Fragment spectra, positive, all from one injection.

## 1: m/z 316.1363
20-100%: 143.032 [C4H8NaO4+] / 196.094 [C8H15NNaO3+] / 202.068 [C6H13NNaO5+] / 218.114 / 236.127 / 280.115 / 298.125 [C12H21NNaO6+ loss of H2O] / 316.136 [C12H23NNaO7+ precursor]. 0-20%: 41.001 / 112.112 [C7H14N+] / 151.033 / 154.082 / 173.043 [C7H9O5+] / 201.059.
Result: Ion C12H23NNaO7+, likely [M+Na]+ of C12H23NO7; structure open. Class: Carboxylic acids and derivatives. (p = 0.96). tR 2.5 min.
Structure candidates for C12H23NO7 [M+Na]+, most likely first: CC(C)CC(NC(C=O)C(O)C(O)C(O)CO)C(=O)O 0.09; CCC(C)C(NC(C=O)C(O)C(O)C(O)CO)C(=O)O (in silico) 0.08; other 0.83

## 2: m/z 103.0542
20-100%: 77.038 [C6H5+ loss of C2H2]. 0-20%: 51.023 [C4H3+ loss of C4H4] / 103.053 [C8H7+ precursor].
Result: The ion is C8H7+. (p = 0.99). tR 3.1 min.

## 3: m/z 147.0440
20-100%: 60.987 / 71.954 / 90.904 / 91.054 [C7H7+ loss of C2O2] / 103.054 [C8H7+ loss of CO2] / 119.049 [C8H7O+ loss of CO]. 0-20%: 43.018 [C2H3O+] / 56.012 / 56.049 / 65.039 [C5H5+ loss of C4H2O2] / 77.039 [C6H5+ loss of C3H2O2] / 87.001 / 97.932 / 147.045 [C9H7O2+ precursor].
Result: The ion is C9H7O2+. (p = 1.00). tR 1.9 min.

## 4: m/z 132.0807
20-100%: 115.054 [C9H7+ loss of NH3] / 117.057 [C8H7N+•] / 132.080 [C9H10N+ precursor]. 0-20%: 67.935 / 77.039 [C6H5+ loss of C3H5N] / 79.054 [C6H7+ loss of C3H3N] / 91.054 [C7H7+ loss of C2H3N] / 93.056 / 105.070 [C8H9+ loss of HCN] / 130.065.
Result: The ion is C9H10N+. (p = 1.00). tR 3.9 min.

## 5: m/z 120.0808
20-100%: 77.038 [C6H5+ loss of C2H5N] / 91.053 [C7H7+ loss of CH3N] / 103.054 [C8H7+ loss of NH3] / 120.080 [C8H10N+ precursor]. 0-20%: 42.034 [C2H4N+ loss of C6H6] / 93.069 [C7H9+ loss of HCN].
Result: The ion is C8H10N+. (p = 1.00). tR 3.2 min.

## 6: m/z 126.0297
20-100%: 44.014 [CH2NO+ loss of C3H2N2O] / 53.014 [C2HN2+ loss of C2H3NO2] / 55.029 [C2H3N2+ loss of C2HNO2] / 70.040. 0-20%: 43.030 / 44.049 / 44.992 / 69.993 [C2NO2+ loss of C2H4N2] / 84.959 / 97.933 / 98.035 [C3H4N3O+ loss of CO] / 108.042 / 109.004 [C4HN2O2+ loss of NH3] / 126.030 [C4H4N3O2+ precursor].
Result: Ion C4H4N3O2+, likely [M+H]+ of C4H3N3O2; structure open. (p = 0.83). tR 1.4 min.
Structure candidates for C4H3N3O2 [M+H]+, most likely first: 5-iminopyrimidine-2,4-dione, N=C1C=NC(=O)NC1=O 0.06; 4-imino-1H-pyridazine-5,6-dione, N=C1C=NNC(=O)C1=O 0.05; other 0.89

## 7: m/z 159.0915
20-100%: 115.053 [C9H7+ loss of CH4N2] / 117.057 [C8H7N+•] / 130.065 [C9H8N+ loss of CH3N] / 132.080 [C9H10N+ loss of HCN] / 142.064 [C10H8N+ loss of NH3] / 159.091 [C10H11N2+ precursor].
Result: Ion C10H11N2+, likely [M+H]+ of C10H10N2; structure open. (p = 0.81). tR 3.8 min.

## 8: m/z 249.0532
20-100%: 85.013 / 88.039 [C3H6NO2+] / 100.022 [C4H6NS+] / 116.016 [C4H6NOS+] / 144.009 / 146.026 [C5H8NO2S+] / 203.049 [C7H11N2O3S+ loss of CH2O2]. 0-20%: 94.998 [CH3O5+] / 113.024 / 162.020 / 170.973 / 174.932 / 221.872 / 231.862.
Result: Ion C8H13N2O5S+, likely [M+H]+ of C8H12N2O5S; structure open. Class: Carboxylic acids and derivatives. (p = 0.94). tR 2.5 min.
Structure candidates for C8H12N2O5S [M+H]+, most likely first: CC1(C(=O)O)NC(C(=O)NCC(=O)O)CS1 (in silico) 0.17; O=C(O)CNC(=O)C1CSCC(C(=O)O)N1 (in silico) 0.03; other 0.80

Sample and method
Source: Homo sapiens
Mass spectrometer: 6545 Q-TOF LC/MS
This injection: dose: 5 uL injection; method: reversed-phase LC
Data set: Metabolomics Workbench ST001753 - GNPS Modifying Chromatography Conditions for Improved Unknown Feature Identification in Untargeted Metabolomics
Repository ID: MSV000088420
